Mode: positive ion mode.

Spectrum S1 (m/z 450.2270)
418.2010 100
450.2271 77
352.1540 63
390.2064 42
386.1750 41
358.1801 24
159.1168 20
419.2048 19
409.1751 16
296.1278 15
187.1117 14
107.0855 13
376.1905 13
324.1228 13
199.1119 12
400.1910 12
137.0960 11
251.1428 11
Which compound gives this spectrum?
Best ion formula, uncertain: C27H32NO5+. Estimated probability 0.79. Retention 6.4 min.
Fragment ions: 450.2271 C27H32NO5+ precursor; 418.2010 C26H28NO4+ loss of CH4O; 400.1910 C26H26NO3+ loss of CH6O2; 390.2064 C25H28NO3+ loss of C2H4O2; 386.1750 C25H24NO3+ loss of C2H8O2; 376.1905 C24H26NO3+ loss of C3H6O2; 358.1801 C24H24NO2+ loss of C3H8O3; 352.1540 C21H22NO4+ loss of C6H10O; 324.1228 C19H18NO4+; 296.1278 C18H18NO3+; 251.1428 C18H19O+; 199.1119 C14H15O+; 187.1117 C13H15O+; 159.1168 C12H15+; 137.0960 C9H13O+; 107.0855 C8H11+

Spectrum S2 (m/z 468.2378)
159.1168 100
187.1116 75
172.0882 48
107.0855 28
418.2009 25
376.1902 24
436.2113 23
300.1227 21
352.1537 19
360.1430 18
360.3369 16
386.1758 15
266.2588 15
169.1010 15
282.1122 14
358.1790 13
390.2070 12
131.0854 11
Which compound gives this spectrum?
Ion formula C27H34NO6+; adduct and structure open. Estimated probability 0.99. Retention 6.7 min.
Possible structures for C27H37NO8 [M+H-2H2O]+ (probability): COC1CCC=C(C)C(=O)NC2=CC(=O)C(=O)C(=C2O)C2OC(C(C)C=C(C)C1O)C(OC)CC2C 0.15; none of these 0.85
Fragment ions: 436.2113 C26H30NO5+ loss of CH4O; 418.2009 C26H28NO4+ loss of CH6O2; 390.2070 C25H28NO3+ loss of C2H6O3; 386.1758 C25H24NO3+ loss of C2H10O3; 376.1902 C24H26NO3+ loss of C3H8O3; 360.1430 C19H22NO6+; 358.1790 C24H24NO2+; 352.1537 C21H22NO4+; 300.1227 C17H18NO4+; 282.1122 C17H16NO3+; 187.1116 C13H15O+; 172.0882 C12H12O+•; 169.1010 C13H13+; 159.1168 C12H15+; 131.0854 C10H11+; 107.0855 C8H11+

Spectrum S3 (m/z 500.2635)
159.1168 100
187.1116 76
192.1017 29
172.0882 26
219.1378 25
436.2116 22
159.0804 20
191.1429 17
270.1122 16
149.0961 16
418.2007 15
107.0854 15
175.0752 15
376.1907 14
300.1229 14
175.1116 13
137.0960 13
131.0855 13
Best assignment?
Ion formula C28H38NO7+; adduct and structure open. Estimated probability 0.97. Retention 6.5 min.
Fragment ions: 436.2116 C26H30NO5+ loss of C2H8O2; 418.2007 C26H28NO4+ loss of C2H10O3; 300.1229 C17H18NO4+; 270.1122 C16H16NO3+; 219.1378 C14H19O2+; 192.1017 C11H14NO2+; 191.1429 C13H19O+; 187.1116 C13H15O+; 175.1116 C12H15O+; 175.0752 C11H11O2+; 172.0882 C12H12O+•; 159.1168 C12H15+; 159.0804 C11H11O+; 149.0961 C10H13O+; 137.0960 C9H13O+; 131.0855 C10H11+; 107.0854 C8H11+

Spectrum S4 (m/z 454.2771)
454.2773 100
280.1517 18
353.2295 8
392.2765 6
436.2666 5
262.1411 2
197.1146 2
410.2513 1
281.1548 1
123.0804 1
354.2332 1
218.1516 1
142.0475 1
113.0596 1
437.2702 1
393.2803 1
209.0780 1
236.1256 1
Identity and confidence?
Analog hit: 3-hydroxy-2-[[3-(3-hydroxy-6-methylheptanoyl)oxy-8-methylnonanoyl]amino]propanoic acid | CC(C)CCCCC(CC(O)=NC(CO)C(=O)O)OC(=O)CC(O)CCC(C)C | [M+Na]+ | delta +14.0157 | +CH2. So [M+Na]+ of C22H41NO7. Probably one more CH2 (methylated form or homolog); the site is not known. Treat the relationship as a lead only. Retention 6.7 min.
Fragment ions: 454.2773 C22H41NNaO7+ precursor; 436.2666 C22H39NNaO6+ loss of H2O; 353.2295 C18H34NaO5+; 280.1517 C13H23NNaO4+; 197.1146 C9H18NaO3+; 142.0475 C4H9NNaO3+

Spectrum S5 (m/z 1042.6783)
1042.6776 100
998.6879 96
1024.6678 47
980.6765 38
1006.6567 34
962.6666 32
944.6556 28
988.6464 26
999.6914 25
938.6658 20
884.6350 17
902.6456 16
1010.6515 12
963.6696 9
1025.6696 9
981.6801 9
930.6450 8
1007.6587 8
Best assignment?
Likely formula C54H95N3O16 ([M+H]+, ion C54H96N3O16+). Likely class: Macrolides and analogues. Estimated probability 0.91. Retention 6.7 min.
Fragment ions: 1042.6776 C54H96N3O16+ precursor; 1024.6678 C54H94N3O15+ loss of H2O; 1010.6515 C53H92N3O15+ loss of CH4O; 1006.6567 C54H92N3O14+ loss of 2 H2O; 998.6879 C53H96N3O14+ loss of CO2; 988.6464 C54H90N3O13+ loss of 3 H2O; 980.6765 C53H94N3O13+ loss of CH2O3; 962.6666 C53H92N3O12+ loss of CH4O4; 944.6556 C53H90N3O11+ loss of CH6O5; 938.6658 C51H92N3O12+; 902.6456 C51H88N3O10+; 884.6350 C51H86N3O9+

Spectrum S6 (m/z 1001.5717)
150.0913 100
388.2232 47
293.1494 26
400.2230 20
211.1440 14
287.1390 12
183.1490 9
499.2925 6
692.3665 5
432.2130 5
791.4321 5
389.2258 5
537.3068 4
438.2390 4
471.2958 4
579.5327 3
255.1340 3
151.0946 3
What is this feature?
Likely formula C53H76N8O11 ([M+H]+, ion C53H77N8O11+). Likely class: Peptidomimetics. Estimated probability 0.92. Retention 7.0 min.
Fragment ions: 791.4321 C42H59N6O9+; 293.1494 C15H21N2O4+; 287.1390 C16H19N2O3+; 211.1440 C11H19N2O2+; 183.1490 C10H19N2O+; 150.0913 C9H12NO+

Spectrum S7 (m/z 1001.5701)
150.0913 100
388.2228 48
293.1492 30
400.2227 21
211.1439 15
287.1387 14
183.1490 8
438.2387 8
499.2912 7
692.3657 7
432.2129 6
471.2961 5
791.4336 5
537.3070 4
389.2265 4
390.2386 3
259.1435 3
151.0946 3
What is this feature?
Likely formula C53H76N8O11 ([M+H]+, ion C53H77N8O11+). Likely class: Peptidomimetics. Estimated probability 0.92. Retention 7.1 min.
Fragment ions: 692.3657 C37H50N5O8+; 400.2227 C22H30N3O4+; 388.2228 C21H30N3O4+; 293.1492 C15H21N2O4+; 287.1387 C16H19N2O3+; 211.1439 C11H19N2O2+; 183.1490 C10H19N2O+; 150.0913 C9H12NO+

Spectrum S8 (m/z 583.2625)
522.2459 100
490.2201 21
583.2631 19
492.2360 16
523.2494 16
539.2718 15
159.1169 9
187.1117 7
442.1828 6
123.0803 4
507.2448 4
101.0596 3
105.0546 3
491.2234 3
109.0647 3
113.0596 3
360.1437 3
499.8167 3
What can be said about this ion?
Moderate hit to Geldanamycin, COc1c(O)cc2c(O)c1C=C(C)CC(OC)C(O)C(C)C=C(C)C(OC(N)=O)C(OC)C=CC=C(C)C(=O)N2; C29H40N2O9 as [M+Na]+. The formula is firmer than the structure. Retention 6.6 min.
Fragment ions: 583.2631 C29H40N2NaO9+ precursor; 539.2718 C28H40N2NaO7+ loss of CO2; 522.2459 C28H37NNaO7+ loss of CH3NO2; 507.2448 C27H36N2NaO6+ loss of C2H4O3; 492.2360 C27H35NNaO6+ loss of C2H5NO3; 490.2201 C27H33NNaO6+ loss of C2H7NO3; 442.1828 C22H29NNaO7+; 360.1437 C19H22NO6+; 187.1117 C13H15O+; 159.1169 C12H15+; 123.0803 C8H11O+; 109.0647 C7H9O+

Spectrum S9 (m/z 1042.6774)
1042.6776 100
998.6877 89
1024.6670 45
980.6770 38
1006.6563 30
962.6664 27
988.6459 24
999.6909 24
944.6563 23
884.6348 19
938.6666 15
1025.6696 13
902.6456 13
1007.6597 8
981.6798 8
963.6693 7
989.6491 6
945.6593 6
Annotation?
Likely formula C54H95N3O16 ([M+H]+, ion C54H96N3O16+). Likely class: Macrolides and analogues. Estimated probability 0.93. Retention 6.6 min.
Fragment ions: 1042.6776 C54H96N3O16+ precursor; 1024.6670 C54H94N3O15+ loss of H2O; 1006.6563 C54H92N3O14+ loss of 2 H2O; 998.6877 C53H96N3O14+ loss of CO2; 988.6459 C54H90N3O13+ loss of 3 H2O; 980.6770 C53H94N3O13+ loss of CH2O3; 962.6664 C53H92N3O12+ loss of CH4O4; 944.6563 C53H90N3O11+ loss of CH6O5; 938.6666 C51H92N3O12+; 902.6456 C51H88N3O10+; 884.6348 C51H86N3O9+

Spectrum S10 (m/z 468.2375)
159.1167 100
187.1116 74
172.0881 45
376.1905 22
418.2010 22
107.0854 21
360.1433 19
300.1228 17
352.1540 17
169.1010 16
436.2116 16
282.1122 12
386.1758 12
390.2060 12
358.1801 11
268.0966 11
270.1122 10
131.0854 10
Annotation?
Ion formula C27H34NO6+; adduct and structure open. Estimated probability 0.99. Retention 6.5 min.
Possible structures for C27H37NO8 [M+H-2H2O]+ (probability): COC1CCC=C(C)C(=O)NC2=CC(=O)C(=O)C(=C2O)C2OC(C(C)C=C(C)C1O)C(OC)CC2C 0.15; none of these 0.85
Fragment ions: 436.2116 C26H30NO5+ loss of CH4O; 418.2010 C26H28NO4+ loss of CH6O2; 390.2060 C25H28NO3+ loss of C2H6O3; 386.1758 C25H24NO3+ loss of C2H10O3; 376.1905 C24H26NO3+ loss of C3H8O3; 360.1433 C19H22NO6+; 358.1801 C24H24NO2+; 352.1540 C21H22NO4+; 300.1228 C17H18NO4+; 282.1122 C17H16NO3+; 270.1122 C16H16NO3+; 268.0966 C16H14NO3+; 187.1116 C13H15O+; 172.0881 C12H12O+•; 169.1010 C13H13+; 159.1167 C12H15+; 131.0854 C10H11+; 107.0854 C8H11+

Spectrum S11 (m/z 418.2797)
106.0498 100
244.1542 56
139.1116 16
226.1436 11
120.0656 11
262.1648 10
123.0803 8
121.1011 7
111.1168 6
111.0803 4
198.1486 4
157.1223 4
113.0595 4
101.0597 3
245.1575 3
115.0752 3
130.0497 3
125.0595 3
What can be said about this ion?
Likely formula C21H39NO7 ([M+H]+, ion C21H40NO7+). Likely class: Carboxylic acids and derivatives. Estimated probability 0.99. Retention 6.7 min.
Possible structures for C21H39NO7 [M+H]+ (probability): CC(C)CCCCC(CC(=O)NC(CO)C(=O)O)OC(=O)CC(O)CCC(C)C 0.16; CCCCCCC(O)CC(=O)OC(CCCCCC)CC(=O)NC(CO)C(=O)O (in silico) 0.08; CCC(C)CCC(O)CC(=O)OC(CCCC(C)C)CC(=O)NC(CO)C(=O)O (in silico) 0.03; none of these 0.73
Fragment ions: 262.1648 C12H24NO5+; 244.1542 C12H22NO4+; 226.1436 C12H20NO3+; 198.1486 C11H20NO2+; 139.1116 C9H15O+; 123.0803 C8H11O+; 121.1011 C9H13+; 120.0656 C4H10NO3+; 111.1168 C8H15+; 111.0803 C7H11O+; 106.0498 C3H8NO3+

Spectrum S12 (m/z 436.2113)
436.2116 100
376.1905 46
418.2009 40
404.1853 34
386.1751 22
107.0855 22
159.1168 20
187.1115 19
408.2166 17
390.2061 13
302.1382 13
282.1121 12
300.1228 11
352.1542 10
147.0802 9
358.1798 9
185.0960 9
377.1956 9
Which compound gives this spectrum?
Ion formula C26H30NO5+; adduct and structure open. Estimated probability 1.00. Retention 6.5 min.
Fragment ions: 436.2116 C26H30NO5+ precursor; 418.2009 C26H28NO4+ loss of H2O; 408.2166 C25H30NO4+ loss of CO; 404.1853 C25H26NO4+ loss of CH4O; 390.2061 C25H28NO3+ loss of CH2O2; 386.1751 C25H24NO3+ loss of CH6O2; 376.1905 C24H26NO3+ loss of C2H4O2; 358.1798 C24H24NO2+ loss of C2H6O3; 352.1542 C21H22NO4+ loss of C5H8O; 302.1382 C17H20NO4+; 300.1228 C17H18NO4+; 282.1121 C17H16NO3+; 187.1115 C13H15O+; 185.0960 C13H13O+; 159.1168 C12H15+; 147.0802 C10H11O+; 107.0855 C8H11+

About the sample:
Organism or sample type: Streptomyces sp.
Mass spectrometer: Q Exactive
Study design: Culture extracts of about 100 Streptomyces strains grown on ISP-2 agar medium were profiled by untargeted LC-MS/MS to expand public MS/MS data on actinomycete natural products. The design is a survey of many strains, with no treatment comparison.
Run details: method: C18 reversed phase, positive mode DDA, Q Exactive; material: culture extract; time: 14 days; medium: ISP-2 agar; extract: methanol
Project: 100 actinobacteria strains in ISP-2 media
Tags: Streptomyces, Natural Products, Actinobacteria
